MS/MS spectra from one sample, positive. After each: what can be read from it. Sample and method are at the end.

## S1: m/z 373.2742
INTENSE [above 30% of base peak]	147.116 [C11H15+], 159.116 [C12H15+], 199.148 [C15H19+ (loss of C9H18O3)], 209.128, 275.176, 292.202 [C18H28O3+•], 293.187, 302.187 [C19H26O3+•], 337.253 [C24H33O+ (loss of 2 H2O)], 355.263 [C24H35O2+ (loss of H2O)]
MODERATE [5-30%]	133.101 [C10H13+], 145.101 [C11H13+], 157.101 [C12H13+], 161.132 [C12H17+], 173.132 [C13H17+], 218.129 [C14H18O2+•], 319.242 [C24H31+ (loss of 3 H2O)], 356.267
-> Ion formula probably C24H37O3+. May be an in-source fragment. Confidence 0.58. Elutes at 5.9 min.

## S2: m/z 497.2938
INTENSE [above 30% of base peak]	399.326 [C27H43O2+ (loss of H2O4S)], 400.329, 417.337
MODERATE [5-30%]	109.101 [C8H13+], 133.101 [C10H13+], 145.101 [C11H13+], 147.117 [C11H15+], 159.118, 173.133 [C13H17+], 199.149, 201.163 [C15H21+], 213.165, 227.179 [C17H23+], 253.195 [C19H25+], 255.210 [C19H27+], 291.232 [C19H31O2+], 305.247 [C20H33O2+ (loss of C7H12O4S)], 418.339
-> [M+H-2H2O]+ of CARP toxin (C27H48O8S); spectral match. CC(CCCC(CO)COS(=O)(=O)O)C1CCC2C3C(O)CC4CC(O)CCC4(C)C3CC(O)C12C. Elutes at 5.4 min.

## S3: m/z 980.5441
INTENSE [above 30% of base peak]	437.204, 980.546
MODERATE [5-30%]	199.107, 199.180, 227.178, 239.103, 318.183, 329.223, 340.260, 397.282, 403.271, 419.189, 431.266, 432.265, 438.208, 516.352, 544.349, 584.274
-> Unknown. Elutes at 4.5 min.

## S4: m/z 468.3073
INTENSE [above 30% of base peak]	110.071 [C5H8N3+], 156.077 [C6H10N3O2+], 468.307 [C24H42N3O6+ precursor]
MODERATE [5-30%]	157.080, 310.120, 422.302 [C23H40N3O4+ (loss of CH2O2)], 423.300, 424.316 [C23H42N3O4+ (loss of CO2)]
FAINT [below 5%]	83.060, 109.101 [C8H13+], 111.075, 112.087 [C5H10N3+], 113.071 [C5H9N2O+], 125.094, 139.112 [C9H15O+], 155.105, 173.118, 277.219
-> Ion C24H42N3O6+, likely [M+H]+ of C24H41N3O6; structure open. Confidence 0.94. Elutes at 4.4 min.

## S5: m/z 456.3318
INTENSE [above 30% of base peak]	85.029 [C4H5O2+], 456.332 [C25H46NO6+ precursor]
MODERATE [5-30%]	121.102, 135.118, 144.102 [C7H14NO2+], 151.111 [C10H15O+], 159.117 [C12H15+], 165.128 [C11H17O+], 277.216 [C18H29O2+ (loss of C7H17NO4)], 361.235, 379.251, 380.251
FAINT [below 5%]	93.067, 109.101 [C8H13+], 149.133, 195.139, 241.194 [C18H25+], 259.203
-> CAR 18:2;O2, C25H45NO6, [M+H]+; acylcarnitine by its class-specific fragments. The places of the oxygens and of any double bond are not determined. Elutes at 5.3 min.

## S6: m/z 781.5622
INTENSE [above 30% of base peak]	355.264 [C24H35O2+], 373.274 [C24H37O3+]
MODERATE [5-30%]	337.253 [C24H33O+], 338.256, 356.267, 374.278, 391.284 [C24H39O4+], 392.287
FAINT [below 5%]	319.243, 357.270, 375.280, 398.241
-> The ion is C48H77O8+. Confidence 1.00. Elutes at 5.9 min.

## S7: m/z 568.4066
INTENSE [above 30% of base peak]	199.181 [C11H23N2O+], 229.155 [C11H21N2O3+]
MODERATE [5-30%]	86.097 [C5H12N+], 136.076 [C8H10NO+], 184.073, 200.182, 211.147 [C16H19+], 227.177, 230.157, 289.180 [C18H25O3+], 342.234 [C12H32N5O6+]
FAINT [below 5%]	340.261, 353.190
-> Ion C29H54N5O6+, likely [M+H]+ of C29H53N5O6; structure open. Confidence 0.96. Elutes at 4.6 min.

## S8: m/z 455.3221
INTENSE [above 30% of base peak]	229.154 [C11H21N2O3+]
MODERATE [5-30%]	86.096 [C5H12N+], 116.071 [C5H10NO2+], 183.151, 199.179, 227.174 [C12H23N2O2+], 230.157
FAINT [below 5%]	84.080, 120.081 [C8H10N+], 200.182, 211.111
-> The ion is C23H43N4O5+. Confidence 1.00. Elutes at 4.2 min.

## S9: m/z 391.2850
INTENSE [above 30% of base peak]	159.117 [C12H15+], 199.148 [C15H19+ (loss of C9H20O4)], 337.253 [C24H33O+ (loss of 3 H2O)], 355.264 [C24H35O2+ (loss of 2 H2O)]
MODERATE [5-30%]	119.086 [C9H11+], 133.101 [C10H13+], 135.117 [C10H15+], 145.101 [C11H13+], 147.117 [C11H15+], 161.132 [C12H17+], 173.132 [C13H17+], 185.133 [C14H17+], 213.164 [C16H21+ (loss of C8H18O4)], 227.179 [C17H23+ (loss of C7H16O4)], 319.242 [C24H31+ (loss of H8O4)], 338.257, 356.267, 376.260 [C23H36O4+•]
-> The ion is C24H39O4+. May be an in-source fragment. Confidence 1.00. Elutes at 5.9 min.

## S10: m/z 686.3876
INTENSE [above 30% of base peak]	200.139 [C9H18N3O2+], 217.134 [C13H17N2O+], 228.135 [C10H18N3O3+], 245.128 [C14H17N2O2+], 327.203 [C15H27N4O4+], 360.191 [C19H26N3O4+]
MODERATE [5-30%]	116.071 [C5H10NO2+], 120.080 [C8H10N+], 136.076 [C8H10NO+], 183.113 [C9H15N2O2+], 201.141, 218.138, 229.152, 246.133, 261.161, 263.140, 268.166, 361.193
-> Ion C34H52N7O8+, likely [M+H]+ of C34H51N7O8; structure open. Likely class: Polypeptides. Confidence 0.97. Elutes at 4.3 min.

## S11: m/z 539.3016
INTENSE [above 30% of base peak]	441.334 [C27H46NaO3+ (loss of H2O4S)], 459.345 [C27H48NaO4+ (loss of SO3)], 460.349
MODERATE [5-30%]	423.323, 442.339
FAINT [below 5%]	439.319, 443.340, 457.328 [C27H46NaO4+ (loss of H2O3S)], 461.350
-> Ion C27H48NaO7S+, likely [M+Na]+ of C27H48O7S; structure open. Confidence 0.97. Elutes at 5.9 min.

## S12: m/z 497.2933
INTENSE [above 30% of base peak]	399.326 [C27H43O2+ (loss of H2O4S)], 400.329, 417.336 [C27H45O3+ (loss of SO3)]
MODERATE [5-30%]	107.085 [C8H11+], 145.101 [C11H13+], 147.116 [C11H15+], 159.116 [C12H15+], 173.132 [C13H17+], 199.147 [C15H19+], 213.162 [C16H21+], 227.180, 231.176, 253.195 [C19H25+], 255.211 [C19H27+], 291.231 [C19H31O2+], 305.250 [C17H37O2S+ (loss of C10H8O4)], 381.315, 418.341
-> Neutral formula C27H48O8S ([M+H-2H2O]+); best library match CARP toxin, SMILES CC(CCCC(CO)COS(=O)(=O)O)C1CCC2C3C(O)CC4CC(O)CCC4(C)C3CC(O)C12C. Elutes at 5.4 min.

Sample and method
Organism or sample type: Kyphosus
Acquired on: maXis
Preparation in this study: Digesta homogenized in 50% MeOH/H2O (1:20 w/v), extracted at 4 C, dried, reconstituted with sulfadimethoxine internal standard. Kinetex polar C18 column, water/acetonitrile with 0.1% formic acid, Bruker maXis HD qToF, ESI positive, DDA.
Material: gut digesta
Method: polar C18, ESI positive, DDA, maXis HD
Extract: 50% MeOH/H2O
Gut section: midgut 3
Project: Fishgut Samples from Kona June 2019
Repository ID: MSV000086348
